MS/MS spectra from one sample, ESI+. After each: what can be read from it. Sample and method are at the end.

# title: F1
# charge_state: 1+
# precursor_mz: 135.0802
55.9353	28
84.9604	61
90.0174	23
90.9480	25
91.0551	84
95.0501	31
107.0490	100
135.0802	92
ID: Ion formula C9H11O+; adduct and structure open. It comes off at 23.8 min. CE 30.
Annotated peaks: 135.0802 C9H11O+ precursor; 107.0490 C7H7O+ loss of C2H4; 95.0501 C6H7O+ loss of C3H4; 91.0551 C7H7+ loss of C2H4O

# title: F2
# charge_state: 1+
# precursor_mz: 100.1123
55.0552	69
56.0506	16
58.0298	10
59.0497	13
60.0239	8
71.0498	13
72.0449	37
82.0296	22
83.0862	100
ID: Ion C6H14N+, likely [M+H]+ of C6H13N; structure open. It comes off at 23.8 min. CE 30.
Annotated peaks: 83.0862 C6H11+ loss of NH3; 56.0506 C3H6N+ loss of C3H8; 55.0552 C4H7+ loss of C2H7N
Candidates for C6H13N [M+H]+, with the chance of each: Cyclohexylamine, NC1CCCCC1 0.43; none of these 0.57

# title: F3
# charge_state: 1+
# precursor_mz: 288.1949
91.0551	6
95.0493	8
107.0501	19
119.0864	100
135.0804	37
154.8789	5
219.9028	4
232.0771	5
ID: Ion C18H26NO2+, likely [M+NH4]+ of C18H22O2; structure open. Class: Benzene and substituted derivatives. It comes off at 23.9 min. CE 30.
Annotated peaks: 135.0804 C9H11O+; 119.0864 C9H11+; 107.0501 C7H7O+; 95.0493 C6H7O+; 91.0551 C7H7+
Candidates for C18H22O2 [M+NH4]+, with the chance of each: Dicumyl peroxide, CC(C)(OOC(C)(C)c1ccccc1)c1ccccc1 0.10; none of these 0.90

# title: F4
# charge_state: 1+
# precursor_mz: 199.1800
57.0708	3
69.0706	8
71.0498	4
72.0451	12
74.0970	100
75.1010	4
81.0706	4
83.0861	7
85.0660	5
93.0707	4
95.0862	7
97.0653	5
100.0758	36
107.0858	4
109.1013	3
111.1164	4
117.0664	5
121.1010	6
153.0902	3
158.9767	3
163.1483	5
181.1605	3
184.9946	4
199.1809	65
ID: Ion C11H23N2O+, likely [M+H]+ of C11H22N2O; structure open. Class: Organic carbonic acids and derivatives. It comes off at 23.8 min. CE 30.
Annotated peaks: 199.1809 C11H23N2O+ precursor; 121.1010 C9H13+ loss of C2H10N2O; 111.1164 C8H15+ loss of C3H8N2O; 107.0858 C8H11+ loss of C3H12N2O; 100.0758 C5H10NO+ loss of C6H13N; 97.0653 C6H9O+; 95.0862 C7H11+; 85.0660 C5H9O+; 83.0861 C6H11+; 81.0706 C6H9+; 74.0970 C4H12N+; 72.0451 C3H6NO+; 71.0498 C4H7O+; 69.0706 C5H9+
Candidates for C11H22N2O [M+H]+, with the chance of each: 3-cyclohexyl-1,1-diethylurea, CCN(CC)C(=O)NC1CCCCC1 0.26; none of these 0.74

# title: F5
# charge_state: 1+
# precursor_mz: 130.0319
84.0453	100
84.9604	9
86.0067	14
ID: Ion formula C5H8NOS+; adduct and structure open. It comes off at 24.1 min. CE 30.
Annotated peaks: 86.0067 C3H4NS+ loss of C2H4O; 84.0453 C4H6NO+ loss of CH2S

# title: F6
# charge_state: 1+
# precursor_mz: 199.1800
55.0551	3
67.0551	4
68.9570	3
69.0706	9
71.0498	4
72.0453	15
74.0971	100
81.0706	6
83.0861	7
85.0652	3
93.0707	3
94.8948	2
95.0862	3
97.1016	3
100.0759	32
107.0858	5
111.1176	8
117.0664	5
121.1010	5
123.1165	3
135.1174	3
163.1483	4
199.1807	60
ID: Ion C11H23N2O+, likely [M+H]+ of C11H22N2O; structure open. It comes off at 24.0 min. CE 30.
Annotated peaks: 199.1807 C11H23N2O+ precursor; 121.1010 C9H13+ loss of C2H10N2O; 111.1176 C8H15+ loss of C3H8N2O; 107.0858 C8H11+ loss of C3H12N2O; 100.0759 C5H10NO+ loss of C6H13N; 83.0861 C6H11+; 81.0706 C6H9+; 74.0971 C4H12N+; 72.0453 C3H6NO+; 69.0706 C5H9+
Candidates for C11H22N2O [M+H]+, with the chance of each: 3-cyclohexyl-1,1-diethylurea, CCN(CC)C(=O)NC1CCCCC1 0.27; none of these 0.73

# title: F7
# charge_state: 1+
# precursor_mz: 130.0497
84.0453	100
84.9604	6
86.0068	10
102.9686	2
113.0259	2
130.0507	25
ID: Ion formula C5H8NO3+; adduct and structure open. It comes off at 24.2 min. CE 30.
Annotated peaks: 130.0507 C5H8NO3+ precursor; 84.0453 C4H6NO+ loss of CH2O2
Candidates, with the chance of each: glutamic acid, NC(CCC(=O)O)C(=O)O as [M+H-H2O]+ 0.30; Pyroglutamic acid, O=C1CCC(C(=O)O)N1 as [M+H]+ 0.18; 4-hydroxy-2,3-dihydro-1H-pyrrole-2-carboxylic acid, O=C(O)C1CC(O)=CN1 as [M+H]+ 0.06; 1-formylazetidine-2-carboxylic acid, O=CN1CCC1C(=O)O as [M+H]+ 0.03; none of these 0.43

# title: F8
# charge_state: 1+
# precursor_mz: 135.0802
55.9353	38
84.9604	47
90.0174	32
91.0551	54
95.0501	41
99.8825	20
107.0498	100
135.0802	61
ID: Ion formula C9H11O+; adduct and structure open. It comes off at 24.2 min. CE 30.
Annotated peaks: 135.0802 C9H11O+ precursor; 107.0498 C7H7O+ loss of C2H4; 95.0501 C6H7O+ loss of C3H4; 91.0551 C7H7+ loss of C2H4O

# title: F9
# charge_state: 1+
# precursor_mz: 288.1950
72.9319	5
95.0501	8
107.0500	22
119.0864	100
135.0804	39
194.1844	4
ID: Ion C18H26NO2+, likely [M+NH4]+ of C18H22O2; structure open. Class: Benzene and substituted derivatives. It comes off at 24.1 min. CE 30.
Annotated peaks: 135.0804 C9H11O+; 119.0864 C9H11+; 107.0500 C7H7O+; 95.0501 C6H7O+
Candidates for C18H22O2 [M+NH4]+, with the chance of each: Dicumyl peroxide, CC(C)(OOC(C)(C)c1ccccc1)c1ccccc1 0.10; none of these 0.90

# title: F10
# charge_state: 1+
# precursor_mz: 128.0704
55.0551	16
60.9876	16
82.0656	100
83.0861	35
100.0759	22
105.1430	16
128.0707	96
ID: Ion formula C6H10NO2+; adduct and structure open. It comes off at 23.7 min. CE 30.
Annotated peaks: 128.0707 C6H10NO2+ precursor; 100.0759 C5H10NO+ loss of CO; 82.0656 C5H8N+ loss of CH2O2; 55.0551 C4H7+ loss of C2H3NO2
Candidates, with the chance of each: O=C(O)C1=NCCCC1 as [M+H]+ 0.17; Isoguvacine, O=C(O)C1=CCNCC1 as [M+H]+ 0.07; O=C(O)C1CCC(O)CN1 as [M+H-H2O]+ 0.04; 4-Methylene-proline, C=C1CNC(C(=O)O)C1 as [M+H]+ 0.04; none of these 0.68

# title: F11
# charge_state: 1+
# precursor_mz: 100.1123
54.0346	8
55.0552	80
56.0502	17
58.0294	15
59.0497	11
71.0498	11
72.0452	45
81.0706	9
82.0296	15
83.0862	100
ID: Ion C6H14N+, likely [M+H]+ of C6H13N; structure open. It comes off at 24.2 min. CE 30.
Annotated peaks: 83.0862 C6H11+ loss of NH3; 56.0502 C3H6N+ loss of C3H8; 55.0552 C4H7+ loss of C2H7N
Candidates for C6H13N [M+H]+, with the chance of each: Cyclohexylamine, NC1CCCCC1 0.43; none of these 0.57

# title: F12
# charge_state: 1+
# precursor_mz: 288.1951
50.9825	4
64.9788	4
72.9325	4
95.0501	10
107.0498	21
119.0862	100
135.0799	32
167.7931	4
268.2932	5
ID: Ion C18H26NO2+, likely [M+NH4]+ of C18H22O2; structure open. Class: Benzene and substituted derivatives. It comes off at 24.3 min. CE 30.
Annotated peaks: 119.0862 C9H11+; 107.0498 C7H7O+; 95.0501 C6H7O+
Candidates for C18H22O2 [M+NH4]+, with the chance of each: Dicumyl peroxide, CC(C)(OOC(C)(C)c1ccccc1)c1ccccc1 0.10; none of these 0.90

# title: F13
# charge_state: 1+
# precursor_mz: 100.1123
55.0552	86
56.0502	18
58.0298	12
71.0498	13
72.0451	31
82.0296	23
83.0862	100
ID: Ion C6H14N+, likely [M+H]+ of C6H13N; structure open. It comes off at 24.4 min. CE 30.
Annotated peaks: 83.0862 C6H11+ loss of NH3; 56.0502 C3H6N+ loss of C3H8; 55.0552 C4H7+ loss of C2H7N
Candidates for C6H13N [M+H]+, with the chance of each: Cyclohexylamine, NC1CCCCC1 0.43; none of these 0.57

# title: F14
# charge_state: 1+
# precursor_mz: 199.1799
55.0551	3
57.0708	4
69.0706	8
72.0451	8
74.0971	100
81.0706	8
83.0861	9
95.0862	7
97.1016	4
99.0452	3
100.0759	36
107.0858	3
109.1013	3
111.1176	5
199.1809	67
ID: Ion C11H23N2O+, likely [M+H]+ of C11H22N2O; structure open. It comes off at 24.2 min. CE 30.
Annotated peaks: 199.1809 C11H23N2O+ precursor; 111.1176 C8H15+ loss of C3H8N2O; 100.0759 C5H10NO+ loss of C6H13N; 95.0862 C7H11+; 83.0861 C6H11+; 81.0706 C6H9+; 74.0971 C4H12N+; 72.0451 C3H6NO+; 69.0706 C5H9+
Candidates for C11H22N2O [M+H]+, with the chance of each: 3-cyclohexyl-1,1-diethylurea, CCN(CC)C(=O)NC1CCCCC1 0.26; none of these 0.74

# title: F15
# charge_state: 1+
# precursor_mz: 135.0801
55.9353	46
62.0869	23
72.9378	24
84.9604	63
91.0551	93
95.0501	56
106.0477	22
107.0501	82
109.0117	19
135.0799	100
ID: Ion formula C9H11O+; adduct and structure open. It comes off at 24.0 min. CE 30.
Annotated peaks: 135.0799 C9H11O+ precursor; 107.0501 C7H7O+ loss of C2H4; 95.0501 C6H7O+ loss of C3H4; 91.0551 C7H7+ loss of C2H4O

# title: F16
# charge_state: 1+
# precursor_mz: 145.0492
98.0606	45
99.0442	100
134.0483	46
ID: Ion formula C6H9O4+; adduct and structure open. May be an in-source fragment. It comes off at 24.1 min. CE 30.
Annotated peaks: 99.0442 C5H7O2+ loss of CH2O2

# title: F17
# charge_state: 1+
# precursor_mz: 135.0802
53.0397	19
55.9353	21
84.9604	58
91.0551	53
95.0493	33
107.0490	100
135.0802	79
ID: Ion formula C9H11O+; adduct and structure open. It comes off at 24.4 min. CE 30.
Annotated peaks: 135.0802 C9H11O+ precursor; 107.0490 C7H7O+ loss of C2H4; 95.0493 C6H7O+ loss of C3H4; 91.0551 C7H7+ loss of C2H4O; 53.0397 C4H5+ loss of C5H6O

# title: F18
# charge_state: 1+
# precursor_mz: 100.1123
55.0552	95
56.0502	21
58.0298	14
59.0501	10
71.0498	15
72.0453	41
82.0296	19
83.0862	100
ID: Ion C6H14N+, likely [M+H]+ of C6H13N; structure open. It comes off at 24.0 min. CE 30.
Annotated peaks: 83.0862 C6H11+ loss of NH3; 56.0502 C3H6N+ loss of C3H8; 55.0552 C4H7+ loss of C2H7N
Candidates for C6H13N [M+H]+, with the chance of each: Cyclohexylamine, NC1CCCCC1 0.43; none of these 0.57

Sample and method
Sample origin: Homo sapiens
Instrument: Agilent 6545 QTOF
Sample: material: breast cancer cells; extract: 80% methanol; genotype: KDM2B knockdown (shKDM2B); strain: MDA-MB-231; chromatography: Reversed phase; Agilent InfityLab Poroshell 120 SB-C18 (100 x 2.1mm, 2.7um)
Study: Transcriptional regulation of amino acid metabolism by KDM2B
